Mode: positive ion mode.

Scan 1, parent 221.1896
MZ 69.070 INT 999 C5H9+
MZ 81.069 INT 364 C6H9+
MZ 95.085 INT 619 C7H11+
MZ 107.085 INT 693 C8H11+
MZ 119.081 INT 858
MZ 123.117 INT 427 C9H15+
MZ 135.120 INT 423
MZ 147.115 INT 619 C11H15+
MZ 161.131 INT 746 C12H17+
MZ 176.019 INT 342
Call: Ion formula C15H25O+; adduct and structure open. Confidence 1.00. RT = 19.3 min.
Structure candidates for C15H24O [M+H]+, most likely first: beta-SANTALOL, C=C1C2CCC(C2)C1(C)CCC=C(C)CO 16% | Khusimol, C=C1C2CCC(CO)C23CCC(C3)C1(C)C 6% | none of these 78%

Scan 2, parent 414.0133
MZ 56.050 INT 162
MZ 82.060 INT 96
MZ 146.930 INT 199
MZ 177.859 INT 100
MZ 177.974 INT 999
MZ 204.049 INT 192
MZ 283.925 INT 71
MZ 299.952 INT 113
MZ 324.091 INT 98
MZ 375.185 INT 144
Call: No confident match or formula. RT = 17.7 min

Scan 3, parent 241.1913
MZ 67.055 INT 304 C5H7+
MZ 69.071 INT 78 C5H9+
MZ 81.069 INT 293 C6H9+
MZ 95.050 INT 200
MZ 95.086 INT 999 C7H11+
MZ 99.080 INT 80
MZ 109.102 INT 461 C8H13+
MZ 133.101 INT 134 C10H13+
MZ 179.138 INT 124
MZ 197.154 INT 189 C12H21O2+
Call: Level 3: related to the [M]+ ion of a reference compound, C[N+]12CCCCC1C(COC(=O)CCN)CCC2, with -CH2 (-14.0157 Da). Ion formula C13H25N2O2+. The link is tentative. RT = 19.1 min

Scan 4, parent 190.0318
MZ 70.993 INT 999 C3H3S+
MZ 84.955 INT 353
MZ 120.042 INT 191
MZ 163.018 INT 273
Call: Ion formula C10H8NOS+; adduct and structure open. This ion alone may not settle the call. Confidence 0.96. RT = 17.9 min

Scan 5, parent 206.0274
MZ 58.994 INT 18 C2H3S+
MZ 133.051 INT 147
MZ 145.046 INT 55
MZ 150.035 INT 121 C8H8NS+
MZ 151.014 INT 30
MZ 160.023 INT 90
MZ 178.031 INT 166 C9H8NOS+
MZ 206.026 INT 999 C10H8NO2S+ (precursor)
Call: Best ion formula, uncertain: C10H8NO2S+. Confidence 0.61. RT = 19.1 min

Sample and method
Organism or sample type: Streptomyces sp.
MS platform: 6530A Q-TOF LC/MS
Preparation in this study: Bacterial extracts at 300 ng/uL, 2 uL injection, reverse phase C18 LC, positive electrospray ionization on an Agilent 6530A Q-TOF.
Latitude and longitude as deposited: 18.06 N, 89.48 W
Project: Mexican Actinobacterial Isolates
